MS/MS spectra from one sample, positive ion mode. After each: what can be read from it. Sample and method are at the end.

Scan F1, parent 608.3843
608.3844 <100%> (C26H58NO14+ precursor)
89.0601 <98%> (C4H9O2+)
133.0864 <58%> (C6H13O3+)
591.3571 <42%>
177.1124 <20%> (C8H17O4+)
592.3611 <9%>
87.0449 <9%> (C4H7O2+)
45.0342 <6%>
90.0626 <5%>
221.1388 <4%> (C10H21O5+)
309.1899 <3%> (C14H29O7+)
265.1647 <3%> (C12H25O6+)
107.0705 <2%>
175.0951 <2%>
131.0694 <2%>
353.2323 <2%>
593.3570 <2%>
134.0895 <2%>
-> C26H54O14, [M+NH4]+: HO-PEG13-OH or an isomer (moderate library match). OCCOCCOCCOCCOCCOCCOCCOCCOCCOCCOCCOCCOCCO. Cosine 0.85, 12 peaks. Elutes at 4.9 min.

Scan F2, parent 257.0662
240.0396 <100%>
257.0660 <67%> (C12H9N4O3+ precursor)
130.0300 <22%>
186.0664 <16%> (C10H8N3O+ loss of C2HNO2)
129.0445 <14%> (C8H5N2+ loss of C4H4N2O3)
132.0443 <8%> (C8H6NO+ loss of C4H3N3O2)
241.0437 <8%>
169.0428 <7%>
138.0549 <6%>
145.0398 <5%> (C8H5N2O+ loss of C4H4N2O2)
120.0447 <5%> (C7H6NO+ loss of C5H3N3O2)
184.0514 <5%>
104.0244 <4%>
114.0363 <4%>
157.0396 <3%>
105.0362 <3%>
143.0654 <3%>
91.0538 <3%>
214.0684 <3%>
139.0616 <2%>
162.0564 <2%>
116.0499 <2%>
141.0447 <2%>
152.9668 <2%>
92.0495 <2%>
103.0532 <2%>
131.0423 <2%>
168.0577 <2%>
-> Ion C12H9N4O3+, likely [M+H]+ of C12H8N4O3; structure open. Elutes at 5.1 min.

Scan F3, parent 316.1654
130.0643 <100%> (C9H8N+ loss of C8H14N2O3)
298.1541 <81%> (C17H20N3O2+ loss of H2O)
171.1124 <53%> (C8H15N2O2+ loss of C9H7NO)
132.0446 <46%> (C8H6NO+ loss of C9H16N2O2)
158.0595 <44%> (C10H8NO+ loss of C7H14N2O2)
146.0600 <41%> (C9H8NO+ loss of C8H14N2O2)
175.0872 <40%> (C10H11N2O+ loss of C7H11NO2)
157.0760 <37%> (C10H9N2+ loss of C7H13NO3)
270.1607 <27%> (C16H20N3O+ loss of CH2O2)
316.1641 <26%> (C17H22N3O3+ precursor)
183.1118 <24%> (C9H15N2O2+ loss of C8H7NO)
243.1484 <23%> (C15H19N2O+ loss of C2H3NO2)
86.0967 <13%> (C5H12N+)
185.0715 <13%> (C11H9N2O+ loss of C6H13NO2)
114.0425 <12%>
99.0544 <11%> (C4H7N2O+)
155.1165 <10%>
288.1710 <8%> (C16H22N3O2+ loss of CO)
120.0817 <7%> (C8H10N+ loss of C9H12N2O3)
299.1595 <7%>
128.0489 <6%> (C9H6N+ loss of C8H16N2O3)
240.9940 <6%>
134.0594 <5%> (C8H8NO+ loss of C9H14N2O2)
143.1196 <5%>
197.0916 <5%>
96.0806 <4%> (C6H10N+)
127.0487 <4%>
131.0691 <4%>
-> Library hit: C1(=O)NC(CC(C)C)C(=O)N2C1CC1(O)c3ccccc3NC21; C17H21N3O3; [M+H]+. Regioisomers cannot be ruled out by MS2. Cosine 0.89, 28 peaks. Elutes at 5.0 min.

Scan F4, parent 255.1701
255.1703 <100%> (C13H23N2O3+ precursor)
219.1491 <39%> (C13H19N2O+ loss of 2 H2O)
237.1597 <27%> (C13H21N2O2+ loss of H2O)
177.1386 <24%> (C11H17N2+ loss of C2H6O3)
82.0654 <20%> (C5H8N+ loss of C8H15NO3)
122.0841 <15%> (C7H10N2+•)
121.0776 <15%>
165.1377 <15%> (C10H17N2+ loss of C3H6O3)
152.9658 <12%>
196.9551 <9%>
191.1534 <8%> (C12H19N2+ loss of CH2O2 + H2O)
147.0924 <7%>
123.0912 <7%> (C7H11N2+ loss of C6H12O3)
148.0987 <6%> (C9H12N2+•)
120.0809 <6%> (C8H10N+ loss of C5H13NO3)
134.0835 <6%> (C8H10N2+•)
189.1402 <6%>
213.1187 <6%>
178.9450 <5%>
80.0501 <4%> (C5H6N+ loss of C8H17NO3)
166.0733 <4%> (C8H10N2O2+•)
91.0541 <4%> (C7H7+ loss of C6H16N2O3)
135.0907 <4%> (C8H11N2+ loss of C5H12O3)
108.0664 <4%> (C3H10NO3+ loss of C10H13N)
229.1313 <4%>
107.0591 <4%>
134.9575 <4%>
168.9600 <4%>
-> Ion formula probably C13H23N2O3+. Elutes at 5.2 min.

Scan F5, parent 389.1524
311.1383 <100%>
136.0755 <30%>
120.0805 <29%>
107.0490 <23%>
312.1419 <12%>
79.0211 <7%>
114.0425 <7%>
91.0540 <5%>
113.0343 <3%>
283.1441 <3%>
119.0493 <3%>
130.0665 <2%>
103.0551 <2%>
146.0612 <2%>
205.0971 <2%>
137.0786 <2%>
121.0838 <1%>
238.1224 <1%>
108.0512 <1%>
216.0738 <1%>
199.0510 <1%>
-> No annotation. Elutes at 4.9 min.

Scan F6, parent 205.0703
85.0284 <100%> (C4H5O2+ loss of C4H8O4)
81.0332 <56%> (C5H5O+ loss of C3H8O5)
97.0280 <47%> (C5H5O2+ loss of C3H8O4)
109.0280 <36%> (C6H5O2+ loss of C2H8O4)
69.0335 <26%> (C4H5O+ loss of C4H8O5)
127.0399 <18%> (C6H7O3+ loss of C2H6O3)
99.0434 <16%> (C5H7O2+ loss of C3H6O4)
43.0179 <12%> (C2H3O+ loss of C6H10O5)
115.0553 <12%>
115.0383 <10%> (C5H7O3+ loss of C3H6O3)
145.0490 <9%> (C6H9O4+ loss of C2H4O2)
146.0616 <7%>
73.0273 <6%>
55.0177 <6%> (C3H3O+ loss of C5H10O5)
86.0300 <5%>
105.0723 <5%>
130.1581 <5%>
134.0623 <5%>
-> Composition C8H13O6+; not identified further. Elutes at 5.2 min.

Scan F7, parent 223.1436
223.1434 <100%> (C12H19N2O2+ precursor)
175.1236 <81%> (C11H15N2+ loss of CH4O2)
121.0763 <79%> (C7H9N2+ loss of C5H10O2)
168.0900 <76%> (C8H12N2O2+•)
137.0703 <57%> (C7H9N2O+ loss of C5H10O)
138.0787 <46%> (C7H10N2O+•)
133.0765 <37%> (C8H9N2+ loss of C4H10O2)
159.0916 <37%> (C10H11N2+ loss of C2H8O2)
108.0679 <23%> (C6H8N2+•)
163.1236 <22%> (C10H15N2+ loss of C2H4O2)
109.0760 <21%> (C6H9N2+ loss of C6H10O2)
207.1490 <20%>
150.0779 <19%> (C8H10N2O+•)
176.1314 <15%> (C11H16N2+•)
94.0659 <14%> (C6H8N+ loss of C6H11NO2)
147.0936 <13%>
91.0547 <13%> (C7H7+ loss of C5H12N2O2)
146.0827 <12%>
145.0758 <12%> (C9H9N2+ loss of C3H10O2)
174.1183 <11%>
192.1243 <11%>
95.0589 <9%>
132.0719 <9%>
160.0983 <9%>
131.0598 <8%>
205.1334 <8%> (C12H17N2O+ loss of H2O)
169.0923 <7%>
96.0454 <7%>
-> Composition C12H19N2O2+; not identified further. Elutes at 5.0 min.

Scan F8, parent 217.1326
172.1122 <100%> (C12H14N+ loss of CH3NO)
103.0544 <34%> (C8H7+ loss of C5H10N2O)
130.0650 <31%> (C9H8N+ loss of C4H9NO)
105.0703 <26%> (C8H9+ loss of C5H8N2O)
217.1337 <23%> (C13H17N2O+ precursor)
120.0803 <23%> (C8H10N+ loss of C5H7NO)
70.0658 <21%> (C4H8N+ loss of C9H9NO)
118.0654 <18%> (C8H8N+ loss of C5H9NO)
105.0445 <15%> (C6H5N2+ loss of C7H12O)
157.0763 <15%> (C10H9N2+ loss of C3H8O)
150.0772 <13%>
173.1156 <9%>
106.0657 <9%> (C7H8N+ loss of C6H9NO)
175.0862 <8%> (C10H11N2O+ loss of C3H6)
158.0609 <8%> (C10H8NO+ loss of C3H9N)
82.0658 <7%> (C5H8N+ loss of C8H9NO)
79.0562 <6%>
100.0389 <6%>
148.0765 <6%> (C9H10NO+ loss of C4H7N)
91.0544 <6%> (C7H7+ loss of C6H10N2O)
104.0586 <5%>
98.0442 <4%>
-> Composition C13H17N2O+; not identified further. May be an in-source fragment. Elutes at 4.8 min.

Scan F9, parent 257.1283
82.0652 <100%> (C5H8N+ loss of C10H9NO2)
120.0807 <26%> (C8H10N+ loss of C7H7NO2)
152.9669 <21%>
134.9574 <19%>
166.0723 <16%>
196.9570 <12%>
257.1292 <11%> (C15H17N2O2+ precursor)
79.0220 <10%>
229.1311 <10%>
240.0137 <9%>
103.0541 <8%> (C8H7+ loss of C7H10N2O2)
168.9609 <8%>
165.0645 <7%>
176.0710 <6%> (C10H10NO2+ loss of C5H7N)
139.0718 <5%>
80.0498 <5%> (C5H6N+ loss of C10H11NO2)
243.0010 <5%>
137.0733 <5%>
194.0303 <5%>
178.9472 <5%>
121.0665 <5%>
158.0979 <5%>
201.1373 <5%>
91.0564 <4%>
93.0697 <4%> (C7H9+ loss of C8H8N2O2)
83.0680 <4%>
-> Composition C15H17N2O2+; not identified further. Likely class: Carboxylic acids and derivatives. Elutes at 5.2 min.

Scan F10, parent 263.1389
263.1387 <100%> (C14H19N2O3+ precursor)
227.1175 <48%> (C14H15N2O+ loss of 2 H2O)
245.1284 <44%> (C14H17N2O2+ loss of H2O)
173.1072 <39%> (C11H13N2+ loss of C3H6O3)
185.1073 <34%> (C12H13N2+ loss of C2H6O3)
157.0761 <19%> (C10H9N2+ loss of C4H10O3)
172.0994 <16%> (C11H12N2+•)
199.1231 <13%> (C13H15N2+ loss of CH2O2 + H2O)
197.1075 <13%> (C13H13N2+ loss of CH6O3)
171.0914 <12%> (C11H11N2+ loss of C3H8O3)
103.0545 <12%> (C8H7+ loss of C6H12N2O3)
130.0647 <10%> (C9H8N+ loss of C5H11NO3)
158.0836 <7%> (C10H10N2+•)
228.1213 <5%>
246.1311 <5%>
215.1178 <5%> (C13H15N2O+ loss of CH4O2)
186.1104 <4%>
105.0695 <4%> (C8H9+ loss of C6H10N2O3)
174.1118 <3%>
201.1022 <3%> (C12H13N2O+ loss of C2H6O2)
159.0911 <3%> (C10H11N2+ loss of C4H8O3)
182.0830 <3%>
160.0985 <3%>
175.0865 <3%> (C10H11N2O+ loss of C4H8O2)
198.1131 <3%>
183.0926 <2%> (C12H11N2+ loss of C2H8O3)
131.0712 <2%> (C6H11O3+ loss of C8H8N2)
146.0951 <2%>
-> Composition C14H19N2O3+; not identified further. Elutes at 5.1 min.

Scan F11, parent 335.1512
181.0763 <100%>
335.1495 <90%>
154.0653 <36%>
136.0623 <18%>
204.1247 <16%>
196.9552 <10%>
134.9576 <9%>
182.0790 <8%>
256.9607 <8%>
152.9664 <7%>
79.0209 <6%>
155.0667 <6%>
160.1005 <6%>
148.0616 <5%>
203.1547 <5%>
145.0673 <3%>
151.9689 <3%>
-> Unassigned. Elutes at 4.9 min.

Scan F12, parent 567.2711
284.1391 <100%> (C16H18N3O2+)
130.0653 <76%> (C9H8N+)
285.1422 <22%>
131.0685 <8%>
170.0600 <7%> (C11H8NO+)
132.0804 <4%> (C9H10N+)
159.0915 <3%>
286.1451 <2%>
153.0659 <1%>
155.0816 <1%>
-> Composition C32H35N6O4+; not identified further. Elutes at 5.0 min.

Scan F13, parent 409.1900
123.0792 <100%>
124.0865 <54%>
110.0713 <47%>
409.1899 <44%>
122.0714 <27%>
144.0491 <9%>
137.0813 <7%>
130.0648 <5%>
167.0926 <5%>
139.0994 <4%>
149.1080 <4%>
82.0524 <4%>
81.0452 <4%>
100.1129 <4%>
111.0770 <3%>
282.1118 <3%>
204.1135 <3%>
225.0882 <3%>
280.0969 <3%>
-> Unassigned. Elutes at 5.1 min.

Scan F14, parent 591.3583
133.0859 <100%> (C6H13O3+ from *CCOCCOCCO)
89.0598 <75%> (C4H9O2+ from *CCOCCO)
177.1123 <55%> (C8H17O4+ from *CCOCCOCCOCCO)
87.0438 <15%> (C4H7O2+)
591.3601 <15%> (C26H55O14+ precursor)
221.1394 <11%> (C10H21O5+ from *CCOCCOCCOCCOCCO)
265.1633 <7%> (C12H25O6+ from *CCOCCOCCOCCOCCOCCO)
229.0968 <5%>
107.0700 <5%>
45.0343 <5%>
90.0628 <5%>
134.0898 <5%>
175.0981 <4%>
283.1736 <4%>
309.1895 <4%>
131.0684 <3%>
122.0701 <3%>
187.0839 <2%>
306.1239 <2%>
241.1618 <2%>
353.2134 <2%>
-> Neutral formula C26H54O14 ([M+H]+); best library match HO-PEG13-OH, SMILES OCCOCCOCCOCCOCCOCCOCCOCCOCCOCCOCCOCCOCCO. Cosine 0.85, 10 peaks. Elutes at 5.0 min.

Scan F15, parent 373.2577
169.1223 <100%> (C10H17O2+)
151.1118 <82%> (C10H15O+)
187.1329 <76%> (C10H19O3+ loss of C10H18O3)
133.1010 <65%> (C10H13+)
109.1011 <39%> (C8H13+)
107.0855 <19%> (C8H11+)
105.0700 <14%> (C8H9+)
125.0963 <8%> (C8H13O+)
91.0541 <8%> (C7H7+)
170.1256 <8%>
123.1169 <8%> (C9H15+)
81.0701 <8%> (C6H9+)
188.1364 <7%>
152.1150 <6%>
134.1049 <5%>
93.0700 <4%> (C7H9+)
85.0650 <3%>
110.1049 <2%>
79.0548 <2%>
109.0647 <2%>
113.0601 <2%>
139.1124 <1%>
95.0858 <1%>
83.0488 <1%>
108.0897 <1%>
-> Composition C20H37O6+; not identified further. Elutes at 5.1 min.

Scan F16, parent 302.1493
284.1391 <100%> (C16H18N3O2+ loss of H2O)
130.0654 <89%> (C9H8N+ loss of C7H12N2O3)
146.0603 <42%> (C9H8NO+ loss of C7H12N2O2)
157.0971 <39%> (C7H13N2O2+ loss of C9H7NO)
132.0447 <37%> (C8H6NO+ loss of C8H14N2O2)
302.1492 <33%> (C16H20N3O3+ precursor)
175.0866 <33%> (C10H11N2O+ loss of C6H9NO2)
157.0761 <29%> (C10H9N2+ loss of C6H11NO3)
256.1445 <26%> (C15H18N3O+ loss of CH2O2)
158.0609 <22%> (C10H8NO+ loss of C6H12N2O2)
169.0972 <19%> (C8H13N2O2+ loss of C8H7NO)
229.1335 <17%> (C14H17N2O+ loss of C2H3NO2)
285.1421 <15%>
141.1033 <12%>
114.0428 <12%>
134.0615 <11%>
128.0500 <10%> (C9H6N+ loss of C7H14N2O3)
225.1957 <9%>
274.1544 <8%> (C15H20N3O2+ loss of CO)
185.0712 <7%> (C11H9N2O+ loss of C5H11NO2)
131.0692 <7%>
120.0816 <6%> (C8H10N+ loss of C8H10N2O3)
181.0954 <5%>
118.0658 <5%> (C8H8N+ loss of C8H12N2O3)
223.9437 <5%>
72.0818 <5%>
99.0556 <4%> (C4H7N2O+)
103.0548 <4%>
-> Composition C16H20N3O3+; not identified further. Elutes at 5.0 min.

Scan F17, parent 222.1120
121.0649 <100%> (C8H9O+ loss of C4H7NO2)
140.0509 <12%>
192.0684 <10%>
103.0546 <10%> (C8H7+ loss of C4H9NO3)
180.1016 <9%> (C10H14NO2+ loss of C2H2O)
91.0544 <8%> (C7H7+ loss of C5H9NO3)
139.0544 <8%> (C11H7+ loss of CH9NO3)
163.0758 <7%> (C10H11O2+ loss of C2H5NO)
105.0446 <6%>
122.0688 <6%>
169.0757 <5%>
193.0757 <5%>
115.0543 <5%> (C9H7+ loss of C3H9NO3)
167.0608 <5%>
168.0674 <4%>
166.0622 <3%>
93.0708 <3%>
138.0930 <3%>
95.0494 <2%>
141.0549 <2%>
77.0386 <2%>
222.1126 <2%> (C12H16NO3+ precursor)
185.0710 <1%>
191.0632 <1%>
164.0512 <1%>
92.0596 <1%>
120.0453 <1%>
-> Composition C12H16NO3+; not identified further. Elutes at 5.2 min.

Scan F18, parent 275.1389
229.1330 <100%> (C14H17N2O+ loss of CH2O2)
82.0649 <88%> (C5H8N+ loss of C10H11NO3)
120.0805 <49%> (C8H10N+ loss of C7H9NO3)
100.0756 <16%> (C5H10NO+ loss of C10H9NO2)
230.1344 <14%>
257.1295 <13%> (C15H17N2O2+ loss of H2O)
103.0540 <12%> (C8H7+ loss of C7H12N2O3)
91.0540 <9%> (C7H7+ loss of C8H12N2O3)
275.1406 <6%> (C15H19N2O3+ precursor)
158.0959 <4%> (C11H12N+ loss of C4H7NO3)
133.9579 <4%>
56.0500 <4%>
168.9539 <4%>
118.9262 <4%>
105.0676 <3%>
84.0798 <3%>
203.1179 <3%>
-> Ion C15H19N2O3+, likely [M+H]+ of C15H18N2O3; structure open. Elutes at 5.2 min.

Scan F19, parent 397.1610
136.0616 <100%> (C5H6N5+)
268.1032 <38%> (C10H14N5O4+ loss of C9H7N)
130.0649 <25%> (C9H8N+)
148.0614 <13%> (C6H6N5+)
213.1593 <12%>
269.1057 <3%>
137.0649 <3%>
212.0826 <3%>
211.1465 <3%>
397.1638 <2%> (C19H21N6O4+ precursor)
280.1069 <2%>
131.0690 <2%>
86.0971 <2%>
265.1209 <2%>
140.1446 <1%>
214.0861 <1%>
-> Ion C19H21N6O4+, likely [M+H]+ of C19H20N6O4; structure open. Likely class: Purine nucleosides. Elutes at 5.1 min.
Structure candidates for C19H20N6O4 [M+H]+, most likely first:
- OCC1OC(n2cnc3c(NCc4c[nH]c5ccccc45)ncnc32)C(O)C1O (in silico), p=0.22
- other, p=0.78

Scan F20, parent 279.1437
85.0285 <100%> (C4H5O2+ loss of C8H18O5)
145.0497 <83%> (C6H9O4+ loss of C6H14O3)
187.0605 <24%>
109.0285 <22%> (C6H5O2+ loss of C6H18O5)
69.0339 <17%> (C4H5O+)
127.0382 <14%> (C6H7O3+ loss of C6H16O4)
81.0334 <10%> (C5H5O+ loss of C7H18O6)
97.0287 <8%> (C5H5O2+ loss of C7H18O5)
205.0721 <4%>
146.0550 <4%>
196.0662 <4%>
92.0511 <3%>
188.0640 <3%>
61.0292 <3%>
57.0335 <2%>
99.0430 <2%>
86.0314 <2%>
195.0890 <2%>
148.0609 <2%>
79.0583 <2%>
-> Ion C12H23O7+, likely [M+H]+ of C12H22O7; structure open. Elutes at 5.2 min.

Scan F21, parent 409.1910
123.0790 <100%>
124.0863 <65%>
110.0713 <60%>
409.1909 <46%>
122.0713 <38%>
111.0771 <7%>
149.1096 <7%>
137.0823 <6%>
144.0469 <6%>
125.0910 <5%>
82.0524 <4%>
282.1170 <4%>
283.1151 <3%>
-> No confident match or formula. Elutes at 5.1 min.

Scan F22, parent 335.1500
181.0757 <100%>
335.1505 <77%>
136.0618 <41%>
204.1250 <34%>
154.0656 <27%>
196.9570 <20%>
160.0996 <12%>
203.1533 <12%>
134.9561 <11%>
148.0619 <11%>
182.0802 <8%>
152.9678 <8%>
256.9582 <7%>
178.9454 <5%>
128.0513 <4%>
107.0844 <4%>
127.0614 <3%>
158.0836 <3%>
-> Unassigned. Elutes at 4.9 min.

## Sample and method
Organism: Streptomyces sp. BRA-346
Mass spectrometer: ESI-qQTOF Impact II
Treatment: sodium butyrate
Medium: A1 medium
Dose: 50 uM
Study: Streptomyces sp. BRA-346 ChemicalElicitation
